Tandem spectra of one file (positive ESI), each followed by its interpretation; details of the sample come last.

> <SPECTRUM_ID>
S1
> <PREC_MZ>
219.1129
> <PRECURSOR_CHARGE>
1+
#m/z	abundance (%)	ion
219.114	35	C12H15N2O2+ (precursor)
205.980	5
201.102	35	C12H13N2O+ (loss of H2O)
176.968	5
173.108	12	C11H13N2+ (loss of CH2O2)
166.005	4
135.984	5
109.101	5	C8H13+ (loss of C4H2N2O2)
105.034	100	C7H5O+ (loss of C5H10N2O)
98.060	6	C5H8NO+ (loss of C7H7NO)
95.049	8	C6H7O+ (loss of C6H8N2O)
70.066	6	C4H8N+ (loss of C8H7NO2)
Annotation: Ion C12H15N2O2+, likely [M+H]+ of C12H14N2O2; structure open. (p = 0.95). It comes off at 0.7 min.
Chance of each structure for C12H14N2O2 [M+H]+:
- N-(2-oxopiperidin-3-yl)benzamide, O=C(NC1CCCNC1=O)c1ccccc1: 0.20
- other: 0.80

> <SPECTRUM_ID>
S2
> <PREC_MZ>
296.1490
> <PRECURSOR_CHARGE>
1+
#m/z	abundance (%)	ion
296.149	37	C15H22NO5+ (precursor)
237.076	9	C12H13O5+ (loss of C3H9N)
144.102	4	C7H14NO2+ (loss of C8H8O3)
107.049	11	C7H7O+ (loss of C8H15NO4)
85.028	100	C4H5O2+
60.081	11	C3H10N+
Annotation: Ion formula C15H22NO5+; adduct and structure open. Likely class: Fatty Acyls. (p = 1.00). It comes off at 0.9 min.
Chance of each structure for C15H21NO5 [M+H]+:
- 4-hydroxyphenylacetoylcarnitine, C[N+](C)(C)CC(CC(=O)[O-])OC(=O)Cc1ccc(O)cc1: 0.28
- C[N+](C)(C)CC(CC(=O)[O-])OC(=O)Cc1cccc(O)c1 (in silico): 0.03
- other: 0.69

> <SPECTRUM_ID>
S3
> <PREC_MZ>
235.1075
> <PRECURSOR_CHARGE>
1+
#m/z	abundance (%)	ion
235.107	81	C12H15N2O3+ (precursor)
208.060	39
193.079	6
192.065	100	C10H10NO3+ (loss of C2H5N)
190.050	52	C10H8NO3+ (loss of C2H7N)
162.055	66	C9H8NO2+ (loss of C3H7NO)
Annotation: Ion formula C12H15N2O3+; adduct and structure open. (p = 0.99). It comes off at 0.5 min.

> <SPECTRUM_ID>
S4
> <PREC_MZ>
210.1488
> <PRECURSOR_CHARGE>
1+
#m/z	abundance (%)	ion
210.148	44	C12H20NO2+ (precursor)
192.101	6
186.965	6
177.848	6
151.075	100	C9H11O2+ (loss of C3H9N)
119.050	6
97.065	5	C6H9O+ (loss of C6H11NO)
Annotation: Ion formula C12H20NO2+; adduct and structure open. Likely class: Phenols. (p = 1.00). It comes off at 0.6 min.

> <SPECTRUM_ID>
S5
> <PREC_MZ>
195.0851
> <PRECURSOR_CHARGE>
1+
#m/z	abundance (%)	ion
195.085	100	C6H12N4NaO2+ (precursor)
177.102	3
165.055	3
152.079	5	C5H11N3NaO+ (loss of HNCO)
136.047	11	C4H7N3NaO+ (loss of C2H5NO)
135.044	5
125.071	6	C6H9N2O+ (loss of H3N2NaO)
92.047	14	C4H7NNa+ (loss of C2H5N3O2)
83.022	61
70.065	3	C4H8N+ (loss of C2H4N3NaO2)
58.065	4	C3H8N+ (loss of C3H4N3NaO2)
Annotation: Ion C6H12N4NaO2+, likely [M+Na]+ of C6H12N4O2; structure open. (p = 0.90). It comes off at 0.4 min.
Chance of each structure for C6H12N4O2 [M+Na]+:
- 1-(carbamoylamino)but-1-enylurea, CCC=C(NC(N)=O)NC(N)=O: 0.15
- NC(=O)NC1CCCN1C(N)=O (in silico): 0.13
- Crotonylidene diurea, CC1CC(NC(N)=O)NC(=O)N1: 0.05
- [1-(carbamoylamino)cyclobutyl]urea, NC(=O)NC1(NC(N)=O)CCC1: 0.05
- other: 0.62

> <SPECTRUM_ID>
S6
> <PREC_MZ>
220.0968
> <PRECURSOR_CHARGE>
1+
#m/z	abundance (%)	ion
220.097	50	C12H14NO3+ (precursor)
202.107	15
192.102	13	C11H14NO2+ (loss of CO)
177.035	7
156.048	12
135.165	6
124.076	8	C7H10NO+ (loss of C5H4O2)
106.037	10
105.033	100	C7H5O+ (loss of C5H9NO2)
93.972	6
90.055	35	C3H8NO2+ (loss of C9H6O)
85.065	7	C5H9O+ (loss of C7H5NO2)
71.049	8	C4H7O+ (loss of C8H7NO2)
70.065	29	C4H8N+ (loss of C8H6O3)
Annotation: Ion formula C12H14NO3+; adduct and structure open. (p = 0.97). It comes off at 0.7 min.

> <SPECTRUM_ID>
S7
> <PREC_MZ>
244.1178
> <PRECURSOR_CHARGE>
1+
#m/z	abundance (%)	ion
244.118	100	C11H18NO5+ (precursor)
226.128	3
226.107	37	C11H16NO4+ (loss of H2O)
208.097	72	C11H14NO3+ (loss of 2 H2O)
196.097	16	C10H14NO3+ (loss of CH4O2)
178.087	3	C10H12NO2+ (loss of CH6O3)
164.071	6	C9H10NO2+ (loss of C2H8O3)
136.076	3	C8H10NO+ (loss of C3H8O4)
124.075	4	C7H10NO+ (loss of C4H8O4)
112.076	29	C6H10NO+ (loss of C5H8O4)
100.076	47	C5H10NO+ (loss of C6H8O4)
97.028	13	C5H5O2+ (loss of C6H13NO3)
84.081	7	C5H10N+ (loss of C6H8O5)
Annotation: Ion formula C11H18NO5+; adduct and structure open. Likely class: Organooxygen compounds. (p = 0.99). It comes off at 0.5 min.
Chance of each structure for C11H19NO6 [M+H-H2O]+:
- O=C1CCCCN1CC1(O)OC(CO)C(O)C1O (in silico): 0.09
- O=C1CCCCN1CC1(O)OCC(O)C(O)C1O (in silico): 0.04
- other: 0.87

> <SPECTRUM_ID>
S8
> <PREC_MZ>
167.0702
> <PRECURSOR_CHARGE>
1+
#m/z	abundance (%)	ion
167.070	100	C9H11O3+ (precursor)
149.059	10	C9H9O2+ (loss of H2O)
149.023	15
135.044	18	C8H7O2+ (loss of CH4O)
125.096	9
123.044	11	C7H7O2+ (loss of C2H4O)
121.065	13	C8H9O+ (loss of CH2O2)
109.065	10	C7H9O+ (loss of C2H2O2)
107.086	18
107.049	24	C7H7O+ (loss of C2H4O2)
93.070	12	C7H9+ (loss of C2H2O3)
84.960	14
81.070	11	C6H9+ (loss of C3H2O3)
79.055	11	C6H7+ (loss of C3H4O3)
Annotation: Ion formula C9H11O3+; adduct and structure open. (p = 1.00). It comes off at 0.8 min.

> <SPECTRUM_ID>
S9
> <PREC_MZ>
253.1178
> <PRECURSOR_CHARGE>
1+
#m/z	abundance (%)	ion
253.118	25	C12H17N2O4+ (precursor)
190.086	46	C11H12NO2+ (loss of CH5NO2)
121.028	100	C7H5O2+ (loss of C5H12N2O2)
116.071	9	C5H10NO2+ (loss of C7H7NO2)
70.065	13	C4H8N+ (loss of C8H9NO4)
Annotation: Ion C12H17N2O4+, likely [M+H]+ of C12H16N2O4; structure open. Likely class: Carboxylic acids and derivatives. (p = 0.98). It comes off at 0.5 min.
Chance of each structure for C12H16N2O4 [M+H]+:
- NC(CCCNC(=O)c1ccccc1O)C(=O)O (in silico): 0.22
- other: 0.78

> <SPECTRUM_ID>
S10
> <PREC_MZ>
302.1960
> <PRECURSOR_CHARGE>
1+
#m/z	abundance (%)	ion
302.196	79	C15H28NO5+ (precursor)
202.107	16	C9H16NO4+ (loss of C6H12O)
172.807	6
151.039	11	C8H7O3+ (loss of C7H21NO2)
123.117	26	C9H15+ (loss of C6H13NO5)
123.044	6	C7H7O2+ (loss of C8H21NO3)
102.091	100	C5H12NO+
62.060	9	C2H8NO+
59.014	4
Annotation: Ion C15H28NO5+, likely [M+H]+ of C15H27NO5; structure open. (p = 0.75). It comes off at 0.6 min.
Chance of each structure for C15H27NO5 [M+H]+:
- CC1(C)CC(OC(=O)CCC(=O)O)CC(C)(C)N1CCO: 0.24
- CC1(C)CC(O)CC(C)(C)N1C(CCCC(=O)O)C(=O)O (in silico): 0.03
- other: 0.73

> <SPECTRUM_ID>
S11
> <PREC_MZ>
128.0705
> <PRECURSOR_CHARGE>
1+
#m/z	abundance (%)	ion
128.070	71	C6H10NO2+ (precursor)
111.044	86	C6H7O2+ (loss of NH3)
110.060	16	C6H8NO+ (loss of H2O)
100.076	9	C5H10NO+ (loss of CO)
96.044	100	C5H6NO+ (loss of CH4O)
83.086	4
83.049	20	C5H7O+ (loss of CH3NO)
82.065	11	C5H8N+ (loss of CH2O2)
68.050	11	C4H6N+ (loss of C2H4O2)
57.070	8	C4H9+ (loss of C2HNO2)
53.039	4	C4H5+ (loss of C2H5NO2)
Annotation: Ion formula C6H10NO2+; adduct and structure open. (p = 1.00). It comes off at 0.6 min.

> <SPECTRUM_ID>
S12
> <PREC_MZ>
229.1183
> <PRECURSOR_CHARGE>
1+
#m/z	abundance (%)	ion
229.121	29	C10H17N2O4+ (precursor)
211.108	71	C10H15N2O3+ (loss of H2O)
169.086	22	C9H13O3+ (loss of CH4N2O)
167.070	85	C9H11O3+ (loss of CH6N2O)
151.075	19	C9H11O2+ (loss of CH6N2O2)
142.086	31	C7H12NO2+ (loss of C3H5NO2)
116.070	51	C5H10NO2+ (loss of C5H7NO2)
86.097	26	C5H12N+ (loss of C5H5NO4)
81.070	21	C6H9+ (loss of C4H8N2O4)
70.065	100	C4H8N+ (loss of C6H9NO4)
66.913	13
65.943	13
Annotation: Ion C10H17N2O4+, likely [M+H]+ of C10H16N2O4; structure open. Likely class: Carboxylic acids and derivatives. (p = 0.93). It comes off at 0.6 min.
Chance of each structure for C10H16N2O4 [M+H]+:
- Hydroxyprolyl-Proline, O=C(O)C1CCCN1C(=O)C1CC(O)CN1: 0.12
- O=C(OC(=O)C1CC(O)CN1)C1CCCN1: 0.03
- other: 0.85

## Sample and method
Source given for the study: environmental samples
Instrument: Q Exactive
Study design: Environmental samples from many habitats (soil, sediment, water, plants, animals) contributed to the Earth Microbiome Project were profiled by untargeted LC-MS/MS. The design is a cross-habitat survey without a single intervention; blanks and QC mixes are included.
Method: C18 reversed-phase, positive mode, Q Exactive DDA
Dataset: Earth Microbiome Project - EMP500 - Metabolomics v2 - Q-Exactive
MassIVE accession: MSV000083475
